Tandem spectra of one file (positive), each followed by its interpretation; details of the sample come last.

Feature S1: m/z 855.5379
* 128.0664[17]
* 156.9871[23]
* 197.8537[23]
* 314.2643[30]
* 411.2222[49] C18H35O10+
* 429.2296[29]
* 447.2512[1000]
* 465.2542[91] C31H38KO+
* 776.6957[29]
* 786.4155[28]
* 855.5298[207] C48H80KO10+ (precursor)
Identity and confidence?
The ion is C48H80KO10+. Another ion of the same compound would help confirm this. Eluted at 480 s.

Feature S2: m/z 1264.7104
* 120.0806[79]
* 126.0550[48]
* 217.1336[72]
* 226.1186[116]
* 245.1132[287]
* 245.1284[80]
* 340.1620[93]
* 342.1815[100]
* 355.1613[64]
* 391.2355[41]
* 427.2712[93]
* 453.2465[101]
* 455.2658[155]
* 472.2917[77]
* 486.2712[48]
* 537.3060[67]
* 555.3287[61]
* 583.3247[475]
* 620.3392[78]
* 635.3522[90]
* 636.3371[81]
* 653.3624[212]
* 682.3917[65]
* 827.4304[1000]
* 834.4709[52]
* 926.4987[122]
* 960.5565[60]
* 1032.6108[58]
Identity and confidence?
Unassigned. Eluted at 453 s.

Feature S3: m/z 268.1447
* 80.0496[16]
* 129.0700[10]
* 130.0652[11]
* 136.0620[157] C7H8N2O+•
* 137.0710[11]
* 144.0810[265] C10H10N+ (C6H8N2O lost)
* 154.0654[18]
* 155.0732[18]
* 156.0811[24]
* 167.0733[54]
* 167.0856[12]
* 168.0811[62] C12H10N+ (C4H8N2O lost)
* 170.0967[71] C12H12N+ (C4H6N2O lost)
* 171.0919[15]
* 180.0811[33]
* 182.0968[54] C13H12N+ (C3H6N2O lost)
* 193.0888[16]
* 194.0967[148] C14H12N+ (C2H6N2O lost)
* 197.1077[32]
* 208.0996[17]
* 222.0917[30]
* 223.1233[39]
* 225.1387[15]
* 240.1024[21]
* 240.1138[11]
* 251.1183[1000] C16H15N2O+ (NH3 lost)
* 268.1448[685] C16H18N3O+ (precursor)
What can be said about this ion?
Ion C16H18N3O+, likely [M+H]+ of C16H17N3O; structure open. Eluted at 475 s.
Chance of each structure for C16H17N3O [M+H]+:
NC(=O)C1=CN2CCc3c([nH]c4ccccc34)C2CC1 (in silico): 0.15
none of these: 0.85

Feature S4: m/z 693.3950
* 86.0965[6]
* 110.0714[7]
* 138.0528[20] C5H9NNaO2+
* 158.0946[6]
* 158.1019[5]
* 201.9792[6]
* 202.8583[6]
* 229.1552[13]
* 235.1057[13] C10H16N2NaO3+
* 239.1373[26]
* 244.1300[11]
* 285.2421[6]
* 336.1695[9]
* 336.1901[72]
* 372.3557[5]
* 382.1742[11]
* 387.2380[6]
* 404.4314[5]
* 433.2433[104] C22H33N4O5+
* 478.5551[6]
* 495.2571[7]
* 507.2140[7]
* 534.3057[30]
* 562.3027[6]
* 580.3118[324] C31H42N5O6+ (C4H12NNaO lost)
* 583.8766[7]
* 693.3957[1000] C35H54N6NaO7+ (precursor)
Best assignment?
Ion C35H54N6NaO7+, likely [M+Na]+ of C35H54N6O7; structure open. Class: Polypeptides. Eluted at 435 s.
Chance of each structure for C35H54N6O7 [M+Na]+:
CC(C)CC(NC(=O)C(Cc1ccccc1)NC(=O)C1CCCN1C(=O)C1CCCN1C(=O)C(NC(=O)C(N)C(C)C)C(C)C)C(=O)O: 0.45
CCC(C)C(NC(=O)C(Cc1ccccc1)NC(=O)C1CCCN1C(=O)C1CCCN1C(=O)C(NC(=O)C(N)C(C)C)C(C)C)C(=O)O (in silico): 0.05
none of these: 0.50

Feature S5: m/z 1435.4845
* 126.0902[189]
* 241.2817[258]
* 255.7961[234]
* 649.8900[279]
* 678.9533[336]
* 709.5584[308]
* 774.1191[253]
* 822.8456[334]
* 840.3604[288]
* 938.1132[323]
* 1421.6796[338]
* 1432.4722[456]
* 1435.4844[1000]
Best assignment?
Not annotated. Eluted at 500 s.

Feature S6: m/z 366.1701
* 91.0542[49] C7H7+
* 93.0698[122] C7H9+
* 103.0388[74] C4H7O3+
* 103.0542[78] C8H7+
* 110.0714[53]
* 121.0647[1000] C8H9O+
* 130.1452[37]
* 156.0806[225] C11H10N+
* 168.0807[153] C12H10N+ (C10H14O4 lost)
* 182.0967[52] C13H12N+ (C9H12O4 lost)
* 186.0909[55] C12H12NO+ (C10H12O3 lost)
* 207.2022[44]
* 212.8817[38]
* 251.1501[48]
* 264.1385[88] C18H18NO+ (C4H6O3 lost)
* 272.7456[41]
* 276.1383[465] C19H18NO+ (C3H6O3 lost)
* 288.1381[362] C20H18NO+ (C2H6O3 lost)
* 302.1535[81] C21H20NO+ (CH2O2 + H2O lost)
* 304.1334[57] C20H18NO2+ (C2H6O2 lost)
* 305.7577[40]
* 306.1487[336] C20H20NO2+ (C2H4O2 lost)
* 330.1489[105] C22H20NO2+ (2 H2O lost)
* 336.1164[79]
* 348.1168[173]
* 348.1593[103] C22H22NO3+ (H2O lost)
* 366.1702[762] C22H24NO4+ (precursor)
What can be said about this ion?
The ion is C22H24NO4+. Eluted at 494 s.

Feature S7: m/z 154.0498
* 53.0386[50] C4H5+ (C3H3NO3 lost)
* 58.0651[32]
* 59.0730[24]
* 70.0652[15] C4H8N+ (C3O3 lost)
* 80.0494[56] C5H6N+ (C2H2O3 lost)
* 84.0442[15] C4H6NO+ (C3H2O2 lost)
* 84.0810[15]
* 92.0494[200] C6H6N+ (CH2O3 lost)
* 93.0529[19]
* 95.0602[27]
* 107.8578[12]
* 108.0444[58] C6H6NO+ (CH2O2 lost)
* 108.0808[22]
* 109.0760[33]
* 126.1025[14]
* 136.0758[17]
* 154.0500[1000] C7H8NO3+ (precursor)
Annotation?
Ion C7H8NO3+, likely [M+H]+ of C7H7NO3; structure open. Eluted at 489 s.

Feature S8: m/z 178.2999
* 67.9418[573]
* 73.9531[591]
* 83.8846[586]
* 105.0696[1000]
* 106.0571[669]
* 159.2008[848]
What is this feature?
Unknown. Eluted at 493 s.

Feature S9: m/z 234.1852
* 57.0698[75] C4H9+ (C11H15NO lost)
* 79.8953[16]
* 130.1062[15]
* 162.0913[49] C10H12NO+ (C5H12 lost)
* 176.1067[16] C11H14NO+ (C4H10 lost)
* 178.1226[121] C11H16NO+ (C4H8 lost)
* 178.2299[18]
* 218.1541[62] C14H20NO+ (CH4 lost)
* 234.1854[1000] C15H24NO+ (precursor)
Identity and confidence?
The ion is C15H24NO+. Possibly formed in the source. Eluted at 531 s.

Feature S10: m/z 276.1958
* 57.0698[144] C4H9+
* 161.0962[52] C11H13O+ (C6H13NO lost)
* 162.0911[16]
* 163.1118[24]
* 164.0708[12]
* 177.1275[89] C12H17O+ (C5H9NO lost)
* 178.1227[60] C11H16NO+ (C6H10O lost)
* 201.1281[10]
* 217.1590[47] C15H21O+ (C2H5NO lost)
* 218.1540[32]
* 220.1336[17]
* 233.1902[130] C16H25O+ (HNCO lost)
* 234.1854[1000] C15H24NO+ (C2H2O lost)
* 259.1692[16]
* 276.1962[101] C17H26NO2+ (precursor)
Best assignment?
The ion is C17H26NO2+. Eluted at 531 s.

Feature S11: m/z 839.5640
* 431.2775[613]
* 432.2810[1000] C33H36+•
* 433.2837[622]
* 433.3189[11]
Which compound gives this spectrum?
The ion is C48H80NaO10+. Eluted at 479 s.

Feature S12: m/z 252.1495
* 82.0649[21]
* 91.9534[20]
* 103.0542[19]
* 123.0915[721] C7H11N2+ (C9H7N lost)
* 130.0650[1000] C9H8N+ (C7H10N2 lost)
* 135.0914[20]
* 248.7853[20]
* 252.1494[344] C16H18N3+ (precursor)
Annotation?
Ion C16H18N3+, likely [M+H]+ of C16H17N3; structure open. Class: Indoles and derivatives. Eluted at 530 s.

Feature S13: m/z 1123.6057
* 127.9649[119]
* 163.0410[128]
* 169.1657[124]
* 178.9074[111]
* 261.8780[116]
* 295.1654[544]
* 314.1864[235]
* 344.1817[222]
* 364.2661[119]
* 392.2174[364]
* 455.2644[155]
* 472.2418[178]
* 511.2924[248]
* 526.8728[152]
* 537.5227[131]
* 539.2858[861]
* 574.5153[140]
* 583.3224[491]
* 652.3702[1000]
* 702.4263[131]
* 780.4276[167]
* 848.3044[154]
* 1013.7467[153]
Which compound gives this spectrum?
Unassigned. Eluted at 486 s.

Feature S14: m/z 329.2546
* 60.0555[34]
* 70.0650[237] C4H8N+
* 71.0490[14] C4H7O+
* 71.0854[27] C5H11+ from *CCCCC
* 72.0806[25] C4H10N+
* 81.0698[15] C6H9+
* 85.1010[13] C6H13+ from *CCCCCC
* 88.0757[13] C4H10NO+
* 95.0854[16] C7H11+
* 112.0755[67]
* 112.0868[81] C5H10N3+
* 113.0710[12] C5H9N2O+
* 114.1025[24] C5H12N3+
* 115.0864[88] C5H11N2O+
* 116.0705[112] C5H10NO2+
* 130.0976[25] C5H12N3O+ (C11H21NO2 lost)
* 158.0923[227] C6H12N3O2+ from *C(CCCN=C(N)N)C(=O)O
* 172.1699[21] C10H22NO+ from *NC(=O)CCCCCCCCC
* 175.1079[52]
* 175.1189[150] C6H15N4O2+ from *NC(CCCN=C(N)N)C(=O)O
* 219.2103[9]
* 248.9914[9]
* 251.2122[10] C15H27N2O+ (CH6N2O2 lost)
* 269.2224[39] C15H29N2O2+ (CH4N2O lost)
* 270.2067[102] C15H28NO3+ from *CCCC(NC(=O)CCCCCCCCC)C(=O)O
* 311.2455[11]
* 312.2286[106] C16H30N3O3+ (NH3 lost)
* 329.2551[1000] C16H33N4O3+ (precursor)
What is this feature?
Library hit: C10:0 N-Acyl Arginine; C16H32N4O3; [M+H]+; CCCCCCCCCC(=O)NC(CCCN=C(N)N)C(=O)O. Eluted at 469 s.

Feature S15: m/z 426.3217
* 81.0697[18] C6H9+
* 93.0698[21] C7H9+
* 95.0854[24] C7H11+
* 105.0699[26] C8H9+
* 107.0854[20] C8H11+
* 110.0712[38]
* 119.0854[44] C9H11+
* 131.0855[16] C10H11+
* 133.1009[33] C10H13+
* 135.1169[17]
* 145.1012[39] C11H13+
* 147.1167[35] C11H15+
* 156.0770[26]
* 157.1012[16] C12H13+
* 159.1169[43] C12H15+
* 161.1327[20] C12H17+
* 185.1324[27] C14H17+
* 199.1480[45] C15H19+
* 213.1639[35] C16H21+
* 227.1795[25] C17H23+ (C7H21NO5 lost)
* 239.1800[23]
* 245.1541[41]
* 253.1301[20]
* 261.1844[17]
* 319.2418[46]
* 337.2526[69] C24H33O+ (H11NO4 lost)
* 355.2632[1000] C24H35O2+ (H9NO3 lost)
* 373.2740[425] C24H37O3+ (2 H2O + NH3 lost)
What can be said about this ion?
Level 2: cholic acid | C24H40O5 | [M+NH4]+ | CC(CCC(=O)O)C1CCC2C3C(O)CC4CC(O)CCC4(C)C3CC(O)C12C. Eluted at 481 s.

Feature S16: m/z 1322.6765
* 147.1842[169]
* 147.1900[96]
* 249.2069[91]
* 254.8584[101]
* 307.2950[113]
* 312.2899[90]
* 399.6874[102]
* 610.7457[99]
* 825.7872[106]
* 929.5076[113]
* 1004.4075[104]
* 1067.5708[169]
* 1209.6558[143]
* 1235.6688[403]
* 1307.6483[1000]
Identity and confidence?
Unknown. Eluted at 435 s.

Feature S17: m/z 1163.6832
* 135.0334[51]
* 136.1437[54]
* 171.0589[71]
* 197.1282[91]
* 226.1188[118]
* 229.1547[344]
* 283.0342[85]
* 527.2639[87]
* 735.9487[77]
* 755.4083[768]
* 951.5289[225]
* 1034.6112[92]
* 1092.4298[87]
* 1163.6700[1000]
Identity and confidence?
Unknown. Eluted at 445 s.

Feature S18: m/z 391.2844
* 81.0697[83] C6H9+
* 105.0698[73] C8H9+
* 145.1012[97] C11H13+
* 147.1165[72] C11H15+
* 149.0240[62] C8H5O3+
* 159.1171[107] C12H15+
* 161.1332[70] C12H17+
* 213.1633[97] C16H21+ (C8H18O4 lost)
* 214.1573[59]
* 337.2522[117] C24H33O+ (3 H2O lost)
* 355.2632[1000] C24H35O2+ (2 H2O lost)
* 356.8723[61]
What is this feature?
The ion is C24H39O4+. Class: Steroids and steroid derivatives. Eluted at 480 s.

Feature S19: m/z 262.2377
* 56.0495[78] C3H6N+
* 57.0699[59] C4H9+
* 58.0652[45] C3H8N+
* 60.0444[17]
* 71.0855[20]
* 74.0600[73] C3H8NO+ (C11H24O2 lost)
* 85.1012[15]
* 85.9150[8]
* 86.0602[10]
* 88.0757[235] C4H10NO+ (C10H22O2 lost)
* 114.9823[6]
* 118.0863[60] C5H12NO2+ (C9H20O lost)
* 122.0811[60] C4H12NO3+ (C10H20 lost)
* 130.9218[5]
* 131.0201[6]
* 136.0404[5]
* 178.0583[5]
* 200.1211[6]
* 214.2166[519] C13H28NO+ (CH4O2 lost)
* 217.0763[21]
* 219.0914[9]
* 235.0869[8]
* 244.2273[25] C14H30NO2+ (H2O lost)
* 246.1595[6]
* 262.2378[1000] C14H32NO3+ (precursor)
Annotation?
The ion is C14H32NO3+. Eluted at 507 s.

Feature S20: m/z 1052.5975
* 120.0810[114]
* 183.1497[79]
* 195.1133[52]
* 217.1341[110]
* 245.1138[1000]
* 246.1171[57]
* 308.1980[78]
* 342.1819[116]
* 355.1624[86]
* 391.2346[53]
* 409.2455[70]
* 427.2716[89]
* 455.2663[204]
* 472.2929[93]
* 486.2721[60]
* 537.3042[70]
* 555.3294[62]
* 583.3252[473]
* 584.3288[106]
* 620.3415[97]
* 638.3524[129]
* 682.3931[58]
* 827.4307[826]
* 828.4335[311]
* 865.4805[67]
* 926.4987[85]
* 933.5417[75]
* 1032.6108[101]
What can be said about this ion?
No annotation. Eluted at 452 s.

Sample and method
Species: Bifidobacterium longum
Acquired on: Orbitrap Fusion Lumos
Study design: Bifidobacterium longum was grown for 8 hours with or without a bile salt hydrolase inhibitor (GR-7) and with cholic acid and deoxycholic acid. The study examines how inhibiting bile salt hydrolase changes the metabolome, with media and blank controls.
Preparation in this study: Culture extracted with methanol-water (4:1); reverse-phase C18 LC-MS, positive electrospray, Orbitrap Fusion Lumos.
Treatment: cholic acid and deoxycholic acid without GR-7
Material: culture
Extract: methanol-water (4:1)
Method: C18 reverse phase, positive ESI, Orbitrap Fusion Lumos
Time: 8 hours
Study: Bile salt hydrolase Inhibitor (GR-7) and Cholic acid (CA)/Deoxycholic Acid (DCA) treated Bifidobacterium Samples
Keywords: Bifidobacterium, Bile Acids, GR-7
